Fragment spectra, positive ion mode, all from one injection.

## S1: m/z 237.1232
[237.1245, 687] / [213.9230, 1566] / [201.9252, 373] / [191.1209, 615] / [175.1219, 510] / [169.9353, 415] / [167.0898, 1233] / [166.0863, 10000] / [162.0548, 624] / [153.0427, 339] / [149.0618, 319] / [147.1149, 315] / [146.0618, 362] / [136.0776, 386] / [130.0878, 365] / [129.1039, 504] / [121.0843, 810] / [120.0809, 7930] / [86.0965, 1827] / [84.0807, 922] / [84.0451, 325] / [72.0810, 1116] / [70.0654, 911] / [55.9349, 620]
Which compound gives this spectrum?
C12H17N2O3+; most likely C12H16N2O3 as [M+H]+. No structure assigned. (p = 0.99). tR 1.2 min.
Fragment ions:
  70.0654 C4H8N+
  72.0810 C4H10N+
  84.0807 C5H10N+
  86.0965 C5H12N+
  120.0809 C8H10N+
  162.0548 C9H8NO2+ loss of C3H9NO
  166.0863 C9H12NO2+ loss of C3H5NO
  175.1219 C11H15N2+ loss of CH2O3
  237.1245 C12H17N2O3+ precursor
Structure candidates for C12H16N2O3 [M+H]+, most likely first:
  26% Ala-phe, CC(N)C(=O)NC(Cc1ccccc1)C(=O)O
  5% beta-Ala-Phe, NCCC(=O)NC(Cc1ccccc1)C(=O)O
  3% 2-[[2-(methylamino)acetyl]amino]-3-phenylpropanoic acid, CNCC(=O)NC(Cc1ccccc1)C(=O)O (in silico)
  66% none of these

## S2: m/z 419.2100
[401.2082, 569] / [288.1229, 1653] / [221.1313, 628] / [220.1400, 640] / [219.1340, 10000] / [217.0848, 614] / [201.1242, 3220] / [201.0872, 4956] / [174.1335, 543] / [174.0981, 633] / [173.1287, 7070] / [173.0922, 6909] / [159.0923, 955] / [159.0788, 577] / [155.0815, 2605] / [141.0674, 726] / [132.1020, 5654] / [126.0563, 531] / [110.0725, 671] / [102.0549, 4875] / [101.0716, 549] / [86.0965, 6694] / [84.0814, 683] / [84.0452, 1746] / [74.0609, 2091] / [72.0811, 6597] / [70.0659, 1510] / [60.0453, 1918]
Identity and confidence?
C17H31N4O8+; most likely C17H30N4O8 as [M+H]+. No structure assigned. Class: Polypeptides. (p = 0.97). tR 1.3 min.
Fragment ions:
  60.0453 C2H6NO+
  70.0659 C4H8N+
  72.0811 C4H10N+
  74.0609 C3H8NO+
  84.0452 C4H6NO+
  84.0814 C5H10N+
  86.0965 C5H12N+
  101.0716 C4H9N2O+
  102.0549 C4H8NO2+
  132.1020 C6H14NO2+
  155.0815 C7H11N2O2+
  159.0923 C10H11N2+
  173.0922 C7H13N2O3+
  173.1287 C8H17N2O2+
  201.0872 C8H13N2O4+
  201.1242 C9H17N2O3+
  219.1340 C9H19N2O4+
  288.1229 C16H18NO4+

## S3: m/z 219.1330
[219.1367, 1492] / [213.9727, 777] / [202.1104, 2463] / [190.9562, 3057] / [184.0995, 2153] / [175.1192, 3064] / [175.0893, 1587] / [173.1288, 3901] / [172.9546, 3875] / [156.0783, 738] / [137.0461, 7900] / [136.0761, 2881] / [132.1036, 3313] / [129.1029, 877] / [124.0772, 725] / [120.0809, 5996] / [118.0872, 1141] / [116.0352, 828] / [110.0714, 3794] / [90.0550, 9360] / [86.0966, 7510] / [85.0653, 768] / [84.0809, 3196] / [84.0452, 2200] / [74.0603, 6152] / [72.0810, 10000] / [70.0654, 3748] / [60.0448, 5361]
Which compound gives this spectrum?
C9H19N2O4+; most likely C9H18N2O4 as [M+H]+. No structure assigned. Class: Carboxylic acids and derivatives. (p = 0.97). tR 1.0 min.
Fragment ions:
  60.0448 C2H6NO+
  70.0654 C4H8N+
  72.0810 C4H10N+
  74.0603 C3H8NO+
  84.0452 C4H6NO+
  84.0809 C5H10N+
  85.0653 C5H9O+
  86.0966 C5H12N+
  90.0550 C3H8NO2+
  116.0352 C4H6NO3+
  118.0872 C5H12NO2+
  120.0809 C8H10N+ loss of CH9NO4
  129.1029 C6H13N2O+ loss of C3H6O3
  136.0761 C8H10NO+ loss of CH9NO3
  137.0461 C7H7NO2+•
  173.1288 C8H17N2O2+ loss of CH2O2

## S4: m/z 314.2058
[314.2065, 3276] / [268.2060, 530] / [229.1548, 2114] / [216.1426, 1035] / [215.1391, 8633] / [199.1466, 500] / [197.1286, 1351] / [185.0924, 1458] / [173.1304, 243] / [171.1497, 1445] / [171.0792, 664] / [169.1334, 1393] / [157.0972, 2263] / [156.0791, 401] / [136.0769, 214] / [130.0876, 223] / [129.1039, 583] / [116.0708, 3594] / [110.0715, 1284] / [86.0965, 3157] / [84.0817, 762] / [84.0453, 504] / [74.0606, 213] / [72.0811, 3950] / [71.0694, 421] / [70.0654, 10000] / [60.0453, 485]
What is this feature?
C15H28N3O4+; most likely C15H27N3O4 as [M+H]+. No structure assigned. (p = 0.95). tR 1.2 min.
Fragment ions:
  60.0453 C2H6NO+
  70.0654 C4H8N+
  72.0811 C4H10N+
  84.0453 C4H6NO+
  84.0817 C5H10N+
  86.0965 C5H12N+
  110.0715 C5H8N3+
  116.0708 C5H10NO2+
  157.0972 C7H13N2O2+
  169.1334 C9H17N2O+
  171.1497 C9H19N2O+
  185.0924 C8H13N2O3+
  197.1286 C10H17N2O2+
  215.1391 C10H19N2O3+ loss of C5H9NO
  229.1548 C11H21N2O3+ loss of C4H7NO
  314.2065 C15H28N3O4+ precursor

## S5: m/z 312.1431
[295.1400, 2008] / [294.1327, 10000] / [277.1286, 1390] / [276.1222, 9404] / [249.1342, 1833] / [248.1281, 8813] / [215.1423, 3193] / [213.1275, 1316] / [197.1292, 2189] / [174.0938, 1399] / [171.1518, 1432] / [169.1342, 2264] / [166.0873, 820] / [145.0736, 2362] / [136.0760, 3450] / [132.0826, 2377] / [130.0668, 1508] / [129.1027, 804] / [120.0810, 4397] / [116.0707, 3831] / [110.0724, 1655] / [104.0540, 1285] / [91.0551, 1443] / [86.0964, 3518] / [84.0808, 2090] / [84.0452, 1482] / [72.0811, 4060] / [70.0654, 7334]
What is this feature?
C15H22NO6+; most likely C15H21NO6 as [M+H]+. No structure assigned. (p = 0.96). tR 1.0 min.
Fragment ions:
  70.0654 C4H8N+
  72.0811 C4H10N+
  84.0452 C4H6NO+
  84.0808 C5H10N+
  86.0964 C5H12N+
  91.0551 C7H7+
  116.0707 C5H10NO2+
  120.0810 C8H10N+
  136.0760 C8H10NO+
  166.0873 C9H12NO2+
  248.1281 C14H18NO3+ loss of CH2O2 + H2O
  276.1222 C15H18NO4+ loss of 2 H2O
  294.1327 C15H20NO5+ loss of H2O
  295.1400 C15H21NO5+•

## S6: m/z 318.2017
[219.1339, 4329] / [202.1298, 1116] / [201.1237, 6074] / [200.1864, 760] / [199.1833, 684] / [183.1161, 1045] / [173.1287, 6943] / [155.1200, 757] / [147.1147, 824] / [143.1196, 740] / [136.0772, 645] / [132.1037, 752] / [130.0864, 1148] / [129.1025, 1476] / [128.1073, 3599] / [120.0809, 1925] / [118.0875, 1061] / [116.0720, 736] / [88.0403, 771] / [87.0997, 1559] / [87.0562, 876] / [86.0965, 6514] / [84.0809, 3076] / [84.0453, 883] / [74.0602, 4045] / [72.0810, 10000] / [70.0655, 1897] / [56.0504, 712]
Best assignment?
C14H28N3O5+; most likely C14H27N3O5 as [M+H]+. No structure assigned. (p = 0.99). tR 1.4 min.
Fragment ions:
  56.0504 C3H6N+
  70.0655 C4H8N+
  72.0810 C4H10N+
  74.0602 C3H8NO+
  84.0453 C4H6NO+
  84.0809 C5H10N+
  86.0965 C5H12N+
  87.0562 C3H7N2O+
  88.0403 C3H6NO2+
  118.0875 C5H12NO2+
  120.0809 C8H10N+
  128.1073 C7H14NO+
  129.1025 C6H13N2O+
  130.0864 C6H12NO2+
  173.1287 C8H17N2O2+
  201.1237 C9H17N2O3+
  219.1339 C9H19N2O4+ loss of C5H9NO
Structure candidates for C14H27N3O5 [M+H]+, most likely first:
  26% Val-Thr-Val, CC(C)C(N)C(=O)NC(C(=O)NC(C(=O)O)C(C)C)C(C)O
  74% none of these

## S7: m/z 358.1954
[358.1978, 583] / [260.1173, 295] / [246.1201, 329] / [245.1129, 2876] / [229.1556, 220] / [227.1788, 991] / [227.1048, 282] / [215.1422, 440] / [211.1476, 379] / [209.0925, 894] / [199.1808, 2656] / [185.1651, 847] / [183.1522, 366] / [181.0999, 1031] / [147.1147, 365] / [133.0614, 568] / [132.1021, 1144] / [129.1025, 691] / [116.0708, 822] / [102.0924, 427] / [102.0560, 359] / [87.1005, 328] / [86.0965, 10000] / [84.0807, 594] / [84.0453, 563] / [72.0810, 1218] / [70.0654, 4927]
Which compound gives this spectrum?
C16H28N3O6+; most likely C16H27N3O6 as [M+H]+. No structure assigned. Class: Carboxylic acids and derivatives. (p = 0.98). tR 1.2 min.
Fragment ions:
  70.0654 C4H8N+
  72.0810 C4H10N+
  84.0453 C4H6NO+
  84.0807 C5H10N+
  86.0965 C5H12N+
  102.0924 C5H12NO+
  116.0708 C5H10NO2+
  129.1025 C6H13N2O+
  132.1021 C6H14NO2+
  133.0614 C4H9N2O3+
  181.0999 C14H13+
  185.1651 C10H21N2O+
  199.1808 C11H23N2O+
  209.0925 C10H13N2O3+
  215.1422 C15H19O+
  245.1129 C10H17N2O5+
  358.1978 C16H28N3O6+ precursor
Structure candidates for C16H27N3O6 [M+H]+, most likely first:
  12% Pro-Glu-Ile, CCC(C)C(NC(=O)C(CCC(=O)O)NC(=O)C1CCCN1)C(=O)O
  3% Glu-Ile-Pro, CCC(C)C(NC(=O)C(N)CCC(=O)O)C(=O)N1CCCC1C(=O)O
  85% none of these

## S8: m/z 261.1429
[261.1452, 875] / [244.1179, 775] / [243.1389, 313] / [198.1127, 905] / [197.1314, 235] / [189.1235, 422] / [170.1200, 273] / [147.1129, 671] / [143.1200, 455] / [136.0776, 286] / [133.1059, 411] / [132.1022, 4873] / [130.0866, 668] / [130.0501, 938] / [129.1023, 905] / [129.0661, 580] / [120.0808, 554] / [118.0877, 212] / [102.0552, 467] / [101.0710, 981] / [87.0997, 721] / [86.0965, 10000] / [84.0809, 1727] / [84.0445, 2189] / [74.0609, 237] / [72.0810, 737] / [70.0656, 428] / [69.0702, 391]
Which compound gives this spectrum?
C11H20N2O5, [M+H]+: gamma-Glutamylleucine or an isomer (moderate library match). CC(C)CC(N=C(O)CCC(N)C(=O)O)C(=O)O. (Organic acids and derivatives > Carboxylic acids and derivatives). tR 1.0 min.
Fragment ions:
  84.0445 C4H6NO+
  86.0965 C5H12N+
  102.0552 C4H8NO2+
  130.0501 C5H8NO3+
  132.1022 C6H14NO2+
  198.1127 C10H16NO3+ loss of CH5NO2
  244.1179 C11H18NO5+ loss of NH3
  261.1452 C11H21N2O5+ precursor

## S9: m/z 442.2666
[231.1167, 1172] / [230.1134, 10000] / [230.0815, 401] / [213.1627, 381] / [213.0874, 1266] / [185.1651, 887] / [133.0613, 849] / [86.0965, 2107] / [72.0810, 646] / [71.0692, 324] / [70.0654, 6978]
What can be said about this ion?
C20H36N5O6+; most likely C20H35N5O6 as [M+H]+. No structure assigned. (p = 0.99). tR 1.0 min.
Fragment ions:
  70.0654 C4H8N+
  72.0810 C4H10N+
  86.0965 C5H12N+
  133.0613 C4H9N2O3+
  185.1651 C10H21N2O+
  213.0874 C9H13N2O4+
  230.0815 C13H12NO3+
  230.1134 C9H16N3O4+
Structure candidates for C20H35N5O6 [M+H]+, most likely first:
  7% CC(C)CC(N)C(=O)NC(C(=O)N1CCCC1C(=O)NC(CC(N)=O)C(=O)O)C(C)C (in silico)
  4% CCC(C)C(N)C(=O)NC(C(=O)N1CCCC1C(=O)NC(CC(N)=O)C(=O)O)C(C)C (in silico)
  89% none of these

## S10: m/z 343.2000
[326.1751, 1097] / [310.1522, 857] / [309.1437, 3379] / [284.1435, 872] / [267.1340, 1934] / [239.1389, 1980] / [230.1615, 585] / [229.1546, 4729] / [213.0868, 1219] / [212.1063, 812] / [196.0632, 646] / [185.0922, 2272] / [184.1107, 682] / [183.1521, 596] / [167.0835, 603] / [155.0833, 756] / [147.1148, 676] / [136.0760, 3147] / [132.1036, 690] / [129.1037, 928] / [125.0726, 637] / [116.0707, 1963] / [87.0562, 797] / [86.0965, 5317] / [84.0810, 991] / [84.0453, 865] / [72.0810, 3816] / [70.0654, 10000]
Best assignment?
C15H27N4O5+; most likely C15H26N4O5 as [M+H]+. No structure assigned. (p = 0.99). tR 1.2 min.
Fragment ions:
  70.0654 C4H8N+
  72.0810 C4H10N+
  84.0453 C4H6NO+
  84.0810 C5H10N+
  86.0965 C5H12N+
  87.0562 C3H7N2O+
  116.0707 C5H10NO2+
  136.0760 C8H10NO+
  184.1107 C13H14N+
  185.0922 C8H13N2O3+
  212.1063 C14H14NO+
  213.0868 C9H13N2O4+
  229.1546 C11H21N2O3+
  239.1389 C12H19N2O3+
  267.1340 C13H19N2O4+ loss of C2H8N2O

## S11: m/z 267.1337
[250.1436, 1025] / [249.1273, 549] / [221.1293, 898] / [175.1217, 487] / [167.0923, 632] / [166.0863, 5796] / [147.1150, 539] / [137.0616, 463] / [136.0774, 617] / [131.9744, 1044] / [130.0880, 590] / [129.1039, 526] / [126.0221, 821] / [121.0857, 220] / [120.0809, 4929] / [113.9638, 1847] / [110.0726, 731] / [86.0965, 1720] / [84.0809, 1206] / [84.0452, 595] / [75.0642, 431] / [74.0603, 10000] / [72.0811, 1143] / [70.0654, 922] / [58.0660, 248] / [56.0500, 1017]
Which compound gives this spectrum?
[M+H]+, C13H18N2O4, CC(O)C(N)C(=O)NC(Cc1ccccc1)C(=O)O, H-Thr-Phe-OH [level 2] Possibly an in-source product of S10. tR 1.2 min.
Fragment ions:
  56.0500 C3H6N+
  58.0660 C3H8N+
  70.0654 C4H8N+
  72.0811 C4H10N+
  74.0603 C3H8NO+
  84.0452 C4H6NO+
  84.0809 C5H10N+
  86.0965 C5H12N+
  120.0809 C8H10N+ phenylalanine immonium
  166.0863 C9H12NO2+ (piece *NC(Cc1ccccc1)C(=O)O)
  175.1217 C11H15N2+ loss of C2H4O4
  221.1293 C12H17N2O2+ loss of CH2O2

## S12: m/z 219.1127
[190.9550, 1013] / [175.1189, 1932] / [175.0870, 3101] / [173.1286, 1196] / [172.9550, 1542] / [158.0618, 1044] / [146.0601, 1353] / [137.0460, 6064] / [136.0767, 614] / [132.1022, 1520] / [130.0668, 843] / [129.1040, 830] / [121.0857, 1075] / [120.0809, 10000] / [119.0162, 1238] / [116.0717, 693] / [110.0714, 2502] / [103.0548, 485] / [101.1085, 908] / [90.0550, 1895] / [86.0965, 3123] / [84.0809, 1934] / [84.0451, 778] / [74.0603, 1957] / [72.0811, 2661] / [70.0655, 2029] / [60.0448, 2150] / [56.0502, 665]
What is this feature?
Ion formula C12H15N2O2+; adduct and structure open. Another ion of the same compound would help confirm this. (p = 0.90). tR 1.1 min.
Fragment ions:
  56.0502 C3H6N+
  60.0448 C2H6NO+
  70.0655 C4H8N+
  72.0811 C4H10N+
  74.0603 C3H8NO+
  84.0451 C4H6NO+
  84.0809 C5H10N+
  90.0550 C3H8NO2+
  103.0548 C8H7+
  116.0717 C5H10NO2+
  120.0809 C8H10N+ loss of C4H5NO2
  136.0767 C8H10NO+ loss of C4H5NO
  137.0460 C7H7NO2+•
  146.0601 C9H8NO+ loss of C3H7NO
  175.0870 C10H11N2O+ loss of C2H4O

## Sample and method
Organism: Mus musculus
Mass spectrometer: Q Exactive
Preparation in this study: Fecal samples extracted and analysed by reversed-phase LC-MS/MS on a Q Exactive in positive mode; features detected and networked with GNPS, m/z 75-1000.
Genotype: Ldlr knockout
Medium: high-fat diet
Time: age 13.5 weeks
Health: healthy
Method: RPLC positive mode Q Exactive
Material: feces
Treatment: air (control)
Data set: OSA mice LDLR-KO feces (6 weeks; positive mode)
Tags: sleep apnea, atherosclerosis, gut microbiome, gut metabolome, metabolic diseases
